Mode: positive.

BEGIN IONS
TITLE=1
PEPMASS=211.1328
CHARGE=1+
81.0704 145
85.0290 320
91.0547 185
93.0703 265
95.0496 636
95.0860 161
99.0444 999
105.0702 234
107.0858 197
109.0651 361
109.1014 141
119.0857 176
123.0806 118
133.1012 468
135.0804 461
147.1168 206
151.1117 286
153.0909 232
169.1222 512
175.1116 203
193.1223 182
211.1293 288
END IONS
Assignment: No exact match. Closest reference: 7-methylidene-10-oxo-4-propan-2-ylundec-5-enoic acid, C=C(C=CC(CCC(=O)O)C(C)C)CCC(C)=O ([M+H]+ 253.1798), shifted by -42.0470 (-C3H6). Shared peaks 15, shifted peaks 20. Ion C12H19O3+, neutral C12H18O3. The link is tentative. Retention time: 334 s.
Assigned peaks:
- 193.1223: C12H17O2+ (loss of H2O)
- 175.1116: C12H15O+ (loss of 2 H2O)
- 153.0909: C9H13O2+ (loss of C3H6O)
- 151.1117: C10H15O+ (loss of C2H4O2)
- 135.0804: C9H11O+ (loss of C3H8O2)
- 119.0857: C9H11+ (loss of C3H8O3)
- 109.1014: C8H13+
- 109.0651: C7H9O+
- 107.0858: C8H11+
- 105.0702: C8H9+
- 99.0444: C5H7O2+
- 95.0860: C7H11+
- 95.0496: C6H7O+
- 93.0703: C7H9+
- 91.0547: C7H7+
- 85.0290: C4H5O2+
- 81.0704: C6H9+

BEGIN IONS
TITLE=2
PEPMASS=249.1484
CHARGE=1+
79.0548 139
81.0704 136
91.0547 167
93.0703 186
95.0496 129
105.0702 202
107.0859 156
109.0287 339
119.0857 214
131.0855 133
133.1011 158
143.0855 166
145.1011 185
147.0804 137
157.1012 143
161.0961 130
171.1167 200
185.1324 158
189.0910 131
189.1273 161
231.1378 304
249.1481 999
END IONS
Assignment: Likely formula C15H20O3 ([M+H]+, ion C15H21O3+). Estimated probability 0.81. Retention time: 334 s.
Assigned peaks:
- 249.1481: precursor
- 231.1378: C15H19O2+ (loss of H2O)
- 189.1273: C13H17O+ (loss of C2H4O2)
- 189.0910: C12H13O2+ (loss of C3H8O)
- 185.1324: C14H17+ (loss of CH2O2 + H2O)
- 171.1167: C13H15+ (loss of C2H6O3)
- 161.0961: C11H13O+ (loss of C4H8O2)
- 157.1012: C12H13+ (loss of C3H8O3)
- 147.0804: C10H11O+
- 143.0855: C11H11+
- 119.0857: C9H11+
- 109.0287: C6H5O2+
- 107.0859: C8H11+
- 105.0702: C8H9+
- 95.0496: C6H7O+
- 93.0703: C7H9+
- 91.0547: C7H7+
- 81.0704: C6H9+
- 79.0548: C6H7+

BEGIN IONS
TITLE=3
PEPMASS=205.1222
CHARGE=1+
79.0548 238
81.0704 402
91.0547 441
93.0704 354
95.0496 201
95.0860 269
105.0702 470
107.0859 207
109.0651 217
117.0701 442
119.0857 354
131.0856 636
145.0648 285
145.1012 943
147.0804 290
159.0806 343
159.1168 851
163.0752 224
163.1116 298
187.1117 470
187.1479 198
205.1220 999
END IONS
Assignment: The ion is C13H17O2+. Estimated probability 1.00. Retention time: 335 s.
Assigned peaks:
- 205.1220: precursor
- 187.1117: C13H15O+ (loss of H2O)
- 163.1116: C11H15O+ (loss of C2H2O)
- 163.0752: C10H11O2+ (loss of C3H6)
- 159.1168: C12H15+ (loss of CH2O2)
- 159.0806: C11H11O+ (loss of C2H6O)
- 147.0804: C10H11O+ (loss of C3H6O)
- 145.0648: C10H9O+ (loss of C3H8O)
- 119.0857: C9H11+ (loss of C4H6O2)
- 117.0701: C9H9+ (loss of C4H8O2)
- 109.0651: C7H9O+ (loss of C6H8O)
- 107.0859: C8H11+ (loss of C5H6O2)
- 105.0702: C8H9+
- 95.0860: C7H11+
- 95.0496: C6H7O+
- 93.0704: C7H9+
- 91.0547: C7H7+
- 81.0704: C6H9+
- 79.0548: C6H7+

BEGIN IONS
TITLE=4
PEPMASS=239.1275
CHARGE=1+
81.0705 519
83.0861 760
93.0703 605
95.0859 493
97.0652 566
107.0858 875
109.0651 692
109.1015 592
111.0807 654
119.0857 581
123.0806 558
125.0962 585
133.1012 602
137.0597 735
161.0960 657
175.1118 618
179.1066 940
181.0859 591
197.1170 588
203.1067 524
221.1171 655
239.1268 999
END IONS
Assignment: The ion is C13H19O4+. Estimated probability 0.99. Retention time: 336 s.
Assigned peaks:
- 239.1268: precursor
- 221.1171: C13H17O3+ (loss of H2O)
- 203.1067: C13H15O2+ (loss of 2 H2O)
- 197.1170: C11H17O3+ (loss of C2H2O)
- 181.0859: C10H13O3+ (loss of C3H6O)
- 179.1066: C11H15O2+ (loss of C2H4O2)
- 175.1118: C12H15O+ (loss of CH2O2 + H2O)
- 161.0960: C11H13O+ (loss of C2H6O3)
- 137.0597: C8H9O2+
- 125.0962: C8H13O+
- 119.0857: C9H11+
- 111.0807: C7H11O+
- 109.1015: C8H13+
- 109.0651: C7H9O+
- 107.0858: C8H11+
- 97.0652: C6H9O+
- 95.0859: C7H11+
- 93.0703: C7H9+
- 83.0861: C6H11+
- 81.0705: C6H9+

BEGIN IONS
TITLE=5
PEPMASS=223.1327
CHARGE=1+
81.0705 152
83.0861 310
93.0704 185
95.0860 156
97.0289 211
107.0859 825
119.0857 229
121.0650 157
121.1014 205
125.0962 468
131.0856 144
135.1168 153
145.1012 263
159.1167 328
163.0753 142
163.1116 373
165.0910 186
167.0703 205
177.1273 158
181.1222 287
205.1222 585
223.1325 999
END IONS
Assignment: The ion is C13H19O3+. Estimated probability 1.00. Retention time: 337 s.
Assigned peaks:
- 223.1325: precursor
- 205.1222: C13H17O2+ (loss of H2O)
- 181.1222: C11H17O2+ (loss of C2H2O)
- 177.1273: C12H17O+ (loss of CH2O2)
- 167.0703: C9H11O3+ (loss of C4H8)
- 165.0910: C10H13O2+ (loss of C3H6O)
- 163.1116: C11H15O+ (loss of C2H4O2)
- 163.0753: C10H11O2+ (loss of C3H8O)
- 159.1167: C12H15+ (loss of CH2O2 + H2O)
- 135.1168: C10H15+ (loss of C3H4O3)
- 125.0962: C8H13O+ (loss of C5H6O2)
- 121.0650: C8H9O+
- 119.0857: C9H11+
- 107.0859: C8H11+
- 97.0289: C5H5O2+
- 95.0860: C7H11+
- 93.0704: C7H9+
- 83.0861: C6H11+
- 81.0705: C6H9+

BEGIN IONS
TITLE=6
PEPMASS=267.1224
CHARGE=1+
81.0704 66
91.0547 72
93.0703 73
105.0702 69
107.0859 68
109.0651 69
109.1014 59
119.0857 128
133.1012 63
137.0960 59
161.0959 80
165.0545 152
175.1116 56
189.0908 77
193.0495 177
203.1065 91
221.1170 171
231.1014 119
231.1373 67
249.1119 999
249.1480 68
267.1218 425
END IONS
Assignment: The ion is C14H19O5+. Estimated probability 1.00. Retention time: 337 s.
Assigned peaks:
- 267.1218: precursor
- 249.1119: C14H17O4+ (loss of H2O)
- 231.1014: C14H15O3+ (loss of 2 H2O)
- 221.1170: C13H17O3+ (loss of CH2O2)
- 203.1065: C13H15O2+ (loss of CH2O2 + H2O)
- 193.0495: C10H9O4+ (loss of C4H10O)
- 189.0908: C12H13O2+ (loss of C2H6O3)
- 175.1116: C12H15O+ (loss of C2H4O4)
- 165.0545: C9H9O3+
- 161.0959: C11H13O+
- 137.0960: C9H13O+
- 119.0857: C9H11+
- 109.1014: C8H13+
- 109.0651: C7H9O+
- 107.0859: C8H11+
- 105.0702: C8H9+
- 93.0703: C7H9+
- 91.0547: C7H7+
- 81.0704: C6H9+

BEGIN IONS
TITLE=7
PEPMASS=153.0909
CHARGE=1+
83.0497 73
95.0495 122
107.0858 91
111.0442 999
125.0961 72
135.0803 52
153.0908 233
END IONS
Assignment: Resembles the [M+H]+ spectrum of 2-Methyl-5-(prop-1-en-2-yl)cyclohex-3-enone (C=C(C)C1C=CC(C)C(=O)C1, m/z 151.1117); the precursor differs by +O -CH2. 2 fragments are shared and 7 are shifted. Ion C9H13O2+, neutral C9H12O2. Treat the relationship as a lead only. May be an in-source fragment of scan 1. Retention time: 338 s.
Assigned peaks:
- 153.0908: precursor
- 135.0803: C9H11O+ (loss of H2O)
- 125.0961: C8H13O+ (loss of CO)
- 111.0442: C6H7O2+ (loss of C3H6)
- 107.0858: C8H11+ (loss of CH2O2)
- 95.0495: C6H7O+ (loss of C3H6O)
- 83.0497: C5H7O+ (loss of C4H6O)

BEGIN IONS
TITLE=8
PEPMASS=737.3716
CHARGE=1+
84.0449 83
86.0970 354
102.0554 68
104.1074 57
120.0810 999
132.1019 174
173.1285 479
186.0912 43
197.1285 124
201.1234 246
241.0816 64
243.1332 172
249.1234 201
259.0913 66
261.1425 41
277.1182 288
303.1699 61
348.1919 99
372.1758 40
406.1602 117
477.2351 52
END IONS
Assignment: Likely formula C34H52N6O12 ([M+H]+, ion C34H53N6O12+). Estimated probability 0.99. Retention time: 338 s.
Assigned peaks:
- 348.1919: C18H26N3O4+
- 303.1699: C17H23N2O3+
- 277.1182: C14H17N2O4+
- 249.1234: C13H17N2O3+
- 241.0816: C10H13N2O5+
- 201.1234: C9H17N2O3+
- 197.1285: C10H17N2O2+
- 186.0912: C12H12NO+
- 173.1285: C8H17N2O2+
- 132.1019: C6H14NO2+
- 120.0810: C8H10N+
- 104.1074: C5H14NO+
- 102.0554: C4H8NO2+
- 86.0970: C5H12N+
- 84.0449: C4H6NO+

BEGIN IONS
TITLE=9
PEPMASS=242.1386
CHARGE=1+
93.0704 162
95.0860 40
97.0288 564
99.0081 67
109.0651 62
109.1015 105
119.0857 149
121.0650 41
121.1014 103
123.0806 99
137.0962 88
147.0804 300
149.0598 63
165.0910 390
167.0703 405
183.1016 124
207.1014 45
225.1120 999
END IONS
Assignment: The ion is C12H20NO4+. Estimated probability 1.00. Retention time: 339 s.
Assigned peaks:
- 225.1120: C12H17O4+ (loss of NH3)
- 207.1014: C12H15O3+ (loss of H2O + NH3)
- 183.1016: C10H15O3+ (loss of C2H5NO)
- 167.0703: C9H11O3+ (loss of C3H9NO)
- 165.0910: C10H13O2+ (loss of C2H7NO2)
- 149.0598: C9H9O2+ (loss of C3H11NO2)
- 147.0804: C10H11O+ (loss of C2H9NO3)
- 137.0962: C9H13O+
- 121.0650: C8H9O+
- 119.0857: C9H11+
- 109.1015: C8H13+
- 109.0651: C7H9O+
- 99.0081: C4H3O3+
- 97.0288: C5H5O2+
- 95.0860: C7H11+
- 93.0704: C7H9+

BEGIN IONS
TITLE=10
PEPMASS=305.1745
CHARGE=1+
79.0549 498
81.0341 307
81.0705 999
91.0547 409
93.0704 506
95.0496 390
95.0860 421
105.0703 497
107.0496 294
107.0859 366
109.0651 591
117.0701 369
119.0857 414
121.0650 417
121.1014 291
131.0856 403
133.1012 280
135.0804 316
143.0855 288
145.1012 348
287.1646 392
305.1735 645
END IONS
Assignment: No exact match. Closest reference: 4-Androsten-11beta-ol-3,17-dione, CC12CC(O)C3C(CCC4=CC(=O)CCC43C)C1CCC2=O ([M+H]+ 303.1955), shifted by +1.9793 (+O -CH2). (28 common, 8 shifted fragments) Likely C18H24O4, observed as [M+H]+. Treat the relationship as a lead only. Retention time: 341 s.
Assigned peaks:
- 305.1735: precursor
- 143.0855: C11H11+
- 135.0804: C9H11O+
- 121.0650: C8H9O+
- 119.0857: C9H11+
- 117.0701: C9H9+
- 109.0651: C7H9O+
- 107.0859: C8H11+
- 107.0496: C7H7O+
- 105.0703: C8H9+
- 95.0860: C7H11+
- 95.0496: C6H7O+
- 93.0704: C7H9+
- 91.0547: C7H7+
- 81.0705: C6H9+
- 81.0341: C5H5O+
- 79.0549: C6H7+

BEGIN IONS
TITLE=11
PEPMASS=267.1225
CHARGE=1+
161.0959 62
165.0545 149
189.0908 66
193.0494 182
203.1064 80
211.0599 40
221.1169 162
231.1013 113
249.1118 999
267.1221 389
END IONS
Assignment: Likely formula C14H18O5 ([M+H]+, ion C14H19O5+). Estimated probability 0.91. Retention time: 342 s.
Assigned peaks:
- 267.1221: precursor
- 249.1118: C14H17O4+ (loss of H2O)
- 231.1013: C14H15O3+ (loss of 2 H2O)
- 221.1169: C13H17O3+ (loss of CH2O2)
- 211.0599: C10H11O5+ (loss of C4H8)
- 203.1064: C13H15O2+ (loss of CH2O2 + H2O)
- 193.0494: C10H9O4+ (loss of C4H10O)
- 189.0908: C12H13O2+ (loss of C2H6O3)
- 165.0545: C9H9O3+
- 161.0959: C11H13O+

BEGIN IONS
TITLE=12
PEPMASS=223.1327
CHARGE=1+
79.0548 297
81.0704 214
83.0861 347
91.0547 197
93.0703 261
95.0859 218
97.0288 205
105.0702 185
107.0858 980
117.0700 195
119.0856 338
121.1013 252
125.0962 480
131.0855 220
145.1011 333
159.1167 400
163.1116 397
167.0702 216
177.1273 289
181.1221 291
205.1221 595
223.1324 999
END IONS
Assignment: The ion is C13H19O3+. Estimated probability 1.00. Retention time: 343 s.
Assigned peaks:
- 223.1324: precursor
- 205.1221: C13H17O2+ (loss of H2O)
- 181.1221: C11H17O2+ (loss of C2H2O)
- 177.1273: C12H17O+ (loss of CH2O2)
- 167.0702: C9H11O3+ (loss of C4H8)
- 163.1116: C11H15O+ (loss of C2H4O2)
- 159.1167: C12H15+ (loss of CH2O2 + H2O)
- 125.0962: C8H13O+ (loss of C5H6O2)
- 119.0856: C9H11+
- 117.0700: C9H9+
- 107.0858: C8H11+
- 105.0702: C8H9+
- 97.0288: C5H5O2+
- 95.0859: C7H11+
- 93.0703: C7H9+
- 91.0547: C7H7+
- 83.0861: C6H11+
- 81.0704: C6H9+
- 79.0548: C6H7+

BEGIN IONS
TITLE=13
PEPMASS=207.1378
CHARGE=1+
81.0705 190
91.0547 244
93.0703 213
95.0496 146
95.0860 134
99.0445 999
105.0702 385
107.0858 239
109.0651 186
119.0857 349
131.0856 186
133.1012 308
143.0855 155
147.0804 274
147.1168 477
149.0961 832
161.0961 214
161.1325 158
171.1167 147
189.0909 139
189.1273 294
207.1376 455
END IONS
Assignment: The ion is C13H19O2+. Estimated probability 1.00. Retention time: 343 s.
Assigned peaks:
- 207.1376: precursor
- 189.1273: C13H17O+ (loss of H2O)
- 171.1167: C13H15+ (loss of 2 H2O)
- 161.1325: C12H17+ (loss of CH2O2)
- 161.0961: C11H13O+ (loss of C2H6O)
- 149.0961: C10H13O+ (loss of C3H6O)
- 147.0804: C10H11O+ (loss of C3H8O)
- 143.0855: C11H11+ (loss of C2H8O2)
- 119.0857: C9H11+ (loss of C4H8O2)
- 109.0651: C7H9O+ (loss of C6H10O)
- 107.0858: C8H11+
- 105.0702: C8H9+
- 99.0445: C5H7O2+
- 95.0860: C7H11+
- 95.0496: C6H7O+
- 93.0703: C7H9+
- 91.0547: C7H7+
- 81.0705: C6H9+

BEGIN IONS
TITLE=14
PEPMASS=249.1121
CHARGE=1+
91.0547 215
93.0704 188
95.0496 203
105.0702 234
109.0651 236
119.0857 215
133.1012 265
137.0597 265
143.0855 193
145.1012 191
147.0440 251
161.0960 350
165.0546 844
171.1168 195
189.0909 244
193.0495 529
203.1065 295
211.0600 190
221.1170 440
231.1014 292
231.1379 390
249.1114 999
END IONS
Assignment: The ion is C14H17O4+. Estimated probability 0.99. Retention time: 344 s.
Assigned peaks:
- 249.1114: precursor
- 231.1014: C14H15O3+ (loss of H2O)
- 221.1170: C13H17O3+ (loss of CO)
- 203.1065: C13H15O2+ (loss of CH2O2)
- 193.0495: C10H9O4+ (loss of C4H8)
- 189.0909: C12H13O2+ (loss of C2H4O2)
- 171.1168: C13H15+ (loss of CH2O4)
- 165.0546: C9H9O3+ (loss of C5H8O)
- 161.0960: C11H13O+ (loss of C3H4O3)
- 147.0440: C9H7O2+
- 143.0855: C11H11+
- 137.0597: C8H9O2+
- 119.0857: C9H11+
- 109.0651: C7H9O+
- 105.0702: C8H9+
- 95.0496: C6H7O+
- 93.0704: C7H9+
- 91.0547: C7H7+

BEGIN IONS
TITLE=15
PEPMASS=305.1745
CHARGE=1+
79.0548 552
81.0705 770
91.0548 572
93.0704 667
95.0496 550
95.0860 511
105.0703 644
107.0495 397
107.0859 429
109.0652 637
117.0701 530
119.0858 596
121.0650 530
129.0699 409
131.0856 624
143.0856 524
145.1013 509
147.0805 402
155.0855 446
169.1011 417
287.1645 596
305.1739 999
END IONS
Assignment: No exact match. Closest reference: 4-Androsten-11beta-ol-3,17-dione, CC12CC(O)C3C(CCC4=CC(=O)CCC43C)C1CCC2=O ([M+H]+ 303.1955), shifted by +1.9793 (+O -CH2). 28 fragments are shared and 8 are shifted. Ion C18H25O4+, neutral C18H24O4. Treat the relationship as a lead only. Retention time: 347 s.
Assigned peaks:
- 305.1739: precursor
- 169.1011: C13H13+
- 155.0855: C12H11+
- 147.0805: C10H11O+
- 143.0856: C11H11+
- 129.0699: C10H9+
- 121.0650: C8H9O+
- 119.0858: C9H11+
- 117.0701: C9H9+
- 109.0652: C7H9O+
- 107.0859: C8H11+
- 107.0495: C7H7O+
- 105.0703: C8H9+
- 95.0860: C7H11+
- 95.0496: C6H7O+
- 93.0704: C7H9+
- 91.0548: C7H7+
- 81.0705: C6H9+
- 79.0548: C6H7+

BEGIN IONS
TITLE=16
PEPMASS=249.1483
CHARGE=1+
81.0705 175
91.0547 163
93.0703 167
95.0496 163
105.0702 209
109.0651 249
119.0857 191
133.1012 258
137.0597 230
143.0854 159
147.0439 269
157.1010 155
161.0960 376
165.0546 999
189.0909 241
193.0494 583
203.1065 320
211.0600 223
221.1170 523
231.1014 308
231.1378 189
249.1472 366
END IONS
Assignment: The ion is C15H21O3+. Estimated probability 1.00. Retention time: 348 s.
Assigned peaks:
- 249.1472: precursor
- 231.1378: C15H19O2+ (loss of H2O)
- 221.1170: C13H17O3+ (loss of C2H4)
- 203.1065: C13H15O2+ (loss of C2H6O)
- 189.0909: C12H13O2+ (loss of C3H8O)
- 165.0546: C9H9O3+ (loss of C6H12)
- 161.0960: C11H13O+ (loss of C4H8O2)
- 157.1010: C12H13+ (loss of C3H8O3)
- 147.0439: C9H7O2+
- 143.0854: C11H11+
- 137.0597: C8H9O2+
- 119.0857: C9H11+
- 109.0651: C7H9O+
- 105.0702: C8H9+
- 95.0496: C6H7O+
- 93.0703: C7H9+
- 91.0547: C7H7+
- 81.0705: C6H9+

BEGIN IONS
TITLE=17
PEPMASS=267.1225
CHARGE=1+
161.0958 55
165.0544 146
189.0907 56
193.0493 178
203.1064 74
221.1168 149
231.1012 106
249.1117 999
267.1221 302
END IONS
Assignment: Likely formula C14H18O5 ([M+H]+, ion C14H19O5+). Estimated probability 0.90. Retention time: 348 s.
Assigned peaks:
- 267.1221: precursor
- 249.1117: C14H17O4+ (loss of H2O)
- 231.1012: C14H15O3+ (loss of 2 H2O)
- 221.1168: C13H17O3+ (loss of CH2O2)
- 203.1064: C13H15O2+ (loss of CH2O2 + H2O)
- 193.0493: C10H9O4+ (loss of C4H10O)
- 189.0907: C12H13O2+ (loss of C2H6O3)
- 165.0544: C9H9O3+
- 161.0958: C11H13O+

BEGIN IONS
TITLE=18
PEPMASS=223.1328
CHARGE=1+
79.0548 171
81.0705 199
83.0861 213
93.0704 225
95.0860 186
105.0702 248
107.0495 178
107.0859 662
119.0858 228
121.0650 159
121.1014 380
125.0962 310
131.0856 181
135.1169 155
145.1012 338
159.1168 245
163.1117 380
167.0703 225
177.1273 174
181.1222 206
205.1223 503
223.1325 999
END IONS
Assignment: The ion is C13H19O3+. Estimated probability 1.00. Retention time: 349 s.
Assigned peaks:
- 223.1325: precursor
- 205.1223: C13H17O2+ (loss of H2O)
- 181.1222: C11H17O2+ (loss of C2H2O)
- 177.1273: C12H17O+ (loss of CH2O2)
- 167.0703: C9H11O3+ (loss of C4H8)
- 163.1117: C11H15O+ (loss of C2H4O2)
- 159.1168: C12H15+ (loss of CH2O2 + H2O)
- 135.1169: C10H15+ (loss of C3H4O3)
- 125.0962: C8H13O+ (loss of C5H6O2)
- 121.0650: C8H9O+
- 119.0858: C9H11+
- 107.0859: C8H11+
- 107.0495: C7H7O+
- 105.0702: C8H9+
- 95.0860: C7H11+
- 93.0704: C7H9+
- 83.0861: C6H11+
- 81.0705: C6H9+
- 79.0548: C6H7+

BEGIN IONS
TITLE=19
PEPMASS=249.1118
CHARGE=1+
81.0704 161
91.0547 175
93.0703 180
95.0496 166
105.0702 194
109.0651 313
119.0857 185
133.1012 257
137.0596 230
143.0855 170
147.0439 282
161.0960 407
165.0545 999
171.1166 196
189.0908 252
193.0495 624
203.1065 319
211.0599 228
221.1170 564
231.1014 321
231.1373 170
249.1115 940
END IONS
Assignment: The ion is C14H17O4+. Estimated probability 0.99. Retention time: 350 s.
Assigned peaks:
- 249.1115: precursor
- 231.1014: C14H15O3+ (loss of H2O)
- 221.1170: C13H17O3+ (loss of CO)
- 203.1065: C13H15O2+ (loss of CH2O2)
- 193.0495: C10H9O4+ (loss of C4H8)
- 189.0908: C12H13O2+ (loss of C2H4O2)
- 171.1166: C13H15+ (loss of CH2O4)
- 165.0545: C9H9O3+ (loss of C5H8O)
- 161.0960: C11H13O+ (loss of C3H4O3)
- 147.0439: C9H7O2+
- 143.0855: C11H11+
- 137.0596: C8H9O2+
- 119.0857: C9H11+
- 109.0651: C7H9O+
- 105.0702: C8H9+
- 95.0496: C6H7O+
- 93.0703: C7H9+
- 91.0547: C7H7+
- 81.0704: C6H9+

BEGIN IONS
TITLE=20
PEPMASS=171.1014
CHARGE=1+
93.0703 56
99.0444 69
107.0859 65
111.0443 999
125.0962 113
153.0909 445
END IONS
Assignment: The ion is C9H15O3+. Estimated probability 1.00. Retention time: 350 s.
Assigned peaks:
- 153.0909: C9H13O2+ (loss of H2O)
- 125.0962: C8H13O+ (loss of CH2O2)
- 111.0443: C6H7O2+ (loss of C3H8O)
- 107.0859: C8H11+ (loss of CH2O2 + H2O)
- 99.0444: C5H7O2+ (loss of C4H8O)
- 93.0703: C7H9+ (loss of C2H6O3)

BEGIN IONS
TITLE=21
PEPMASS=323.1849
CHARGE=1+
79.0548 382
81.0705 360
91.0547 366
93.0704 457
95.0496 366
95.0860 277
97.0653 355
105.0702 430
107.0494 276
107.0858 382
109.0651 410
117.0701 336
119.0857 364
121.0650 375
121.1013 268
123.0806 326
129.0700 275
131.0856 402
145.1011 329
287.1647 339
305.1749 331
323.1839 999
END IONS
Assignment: The ion is C18H27O5+. Estimated probability 1.00. Retention time: 351 s.
Assigned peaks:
- 323.1839: precursor
- 305.1749: C18H25O4+ (loss of H2O)
- 287.1647: C18H23O3+ (loss of 2 H2O)
- 129.0700: C10H9+
- 121.0650: C8H9O+
- 119.0857: C9H11+
- 117.0701: C9H9+
- 109.0651: C7H9O+
- 107.0858: C8H11+
- 107.0494: C7H7O+
- 105.0702: C8H9+
- 97.0653: C6H9O+
- 95.0860: C7H11+
- 95.0496: C6H7O+
- 93.0704: C7H9+
- 91.0547: C7H7+
- 81.0705: C6H9+
- 79.0548: C6H7+

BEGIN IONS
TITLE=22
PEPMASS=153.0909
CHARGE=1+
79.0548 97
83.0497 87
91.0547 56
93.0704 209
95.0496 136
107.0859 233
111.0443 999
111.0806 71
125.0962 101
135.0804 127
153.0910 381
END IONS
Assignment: The ion is C9H13O2+. Estimated probability 1.00. Retention time: 351 s.
Assigned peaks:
- 153.0910: precursor
- 135.0804: C9H11O+ (loss of H2O)
- 125.0962: C8H13O+ (loss of CO)
- 111.0806: C7H11O+ (loss of C2H2O)
- 111.0443: C6H7O2+ (loss of C3H6)
- 107.0859: C8H11+ (loss of CH2O2)
- 95.0496: C6H7O+ (loss of C3H6O)
- 93.0704: C7H9+ (loss of C2H4O2)
- 91.0547: C7H7+ (loss of C2H6O2)
- 83.0497: C5H7O+ (loss of C4H6O)
- 79.0548: C6H7+ (loss of C3H6O2)

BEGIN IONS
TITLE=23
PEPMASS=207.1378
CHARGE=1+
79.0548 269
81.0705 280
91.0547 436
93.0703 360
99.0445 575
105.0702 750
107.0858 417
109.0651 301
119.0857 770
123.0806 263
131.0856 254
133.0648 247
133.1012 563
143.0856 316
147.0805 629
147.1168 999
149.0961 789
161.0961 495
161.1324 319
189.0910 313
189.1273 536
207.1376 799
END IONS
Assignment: The ion is C13H19O2+. Estimated probability 1.00. Retention time: 352 s.
Assigned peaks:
- 207.1376: precursor
- 189.1273: C13H17O+ (loss of H2O)
- 161.1324: C12H17+ (loss of CH2O2)
- 161.0961: C11H13O+ (loss of C2H6O)
- 149.0961: C10H13O+ (loss of C3H6O)
- 147.0805: C10H11O+ (loss of C3H8O)
- 143.0856: C11H11+ (loss of C2H8O2)
- 133.0648: C9H9O+ (loss of C4H10O)
- 119.0857: C9H11+ (loss of C4H8O2)
- 109.0651: C7H9O+ (loss of C6H10O)
- 107.0858: C8H11+
- 105.0702: C8H9+
- 99.0445: C5H7O2+
- 93.0703: C7H9+
- 91.0547: C7H7+
- 81.0705: C6H9+
- 79.0548: C6H7+

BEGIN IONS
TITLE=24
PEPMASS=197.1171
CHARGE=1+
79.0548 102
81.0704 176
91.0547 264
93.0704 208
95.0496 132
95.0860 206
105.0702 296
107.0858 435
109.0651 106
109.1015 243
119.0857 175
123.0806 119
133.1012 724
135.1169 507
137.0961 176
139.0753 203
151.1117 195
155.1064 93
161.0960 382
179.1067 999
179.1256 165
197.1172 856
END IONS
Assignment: Tentative: Loliolide (C11H16O3, [M+H]+), CC1(C)CC(O)CC2(C)OC(=O)C=C12, or a close isomer. Compound class: Benzofurans. Retention time: 352 s.
Assigned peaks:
- 197.1172: precursor
- 179.1067: C11H15O2+ (loss of H2O)
- 161.0960: C11H13O+ (loss of 2 H2O)
- 151.1117: C10H15O+ (loss of CH2O2)
- 137.0961: C9H13O+ (loss of C2H4O2)
- 135.1169: C10H15+ (loss of CH2O3)
- 119.0857: C9H11+ (loss of C2H6O3)
- 109.1015: C8H13+ (loss of C3H4O3)
- 109.0651: C7H9O+ (loss of C4H8O2)
- 107.0858: C8H11+ (loss of C3H6O3)
- 105.0702: C8H9+ (loss of C3H8O3)
- 95.0860: C7H11+
- 95.0496: C6H7O+
- 93.0704: C7H9+
- 91.0547: C7H7+
- 81.0704: C6H9+
- 79.0548: C6H7+

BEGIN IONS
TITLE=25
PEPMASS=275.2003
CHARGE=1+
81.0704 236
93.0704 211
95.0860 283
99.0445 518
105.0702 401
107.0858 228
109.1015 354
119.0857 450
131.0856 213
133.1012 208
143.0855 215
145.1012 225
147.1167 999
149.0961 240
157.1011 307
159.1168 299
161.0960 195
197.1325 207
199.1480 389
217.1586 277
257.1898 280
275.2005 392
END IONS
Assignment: The ion is C18H27O2+. Class: Fatty Acyls. Estimated probability 1.00. Retention time: 353 s.
Assigned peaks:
- 275.2005: precursor
- 257.1898: C18H25O+ (loss of H2O)
- 217.1586: C15H21O+ (loss of C3H6O)
- 199.1480: C15H19+ (loss of C3H8O2)
- 197.1325: C15H17+ (loss of C3H10O2)
- 161.0960: C11H13O+
- 159.1168: C12H15+
- 157.1011: C12H13+
- 149.0961: C10H13O+
- 143.0855: C11H11+
- 119.0857: C9H11+
- 109.1015: C8H13+
- 107.0858: C8H11+
- 105.0702: C8H9+
- 99.0445: C5H7O2+
- 95.0860: C7H11+
- 93.0704: C7H9+
- 81.0704: C6H9+

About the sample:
Source given for the study: environmental samples
Mass spectrometer: Q Exactive
Material: seawater dissolved organic matter
Extract: PPL solid-phase extraction
Setting: sea foam
Dataset: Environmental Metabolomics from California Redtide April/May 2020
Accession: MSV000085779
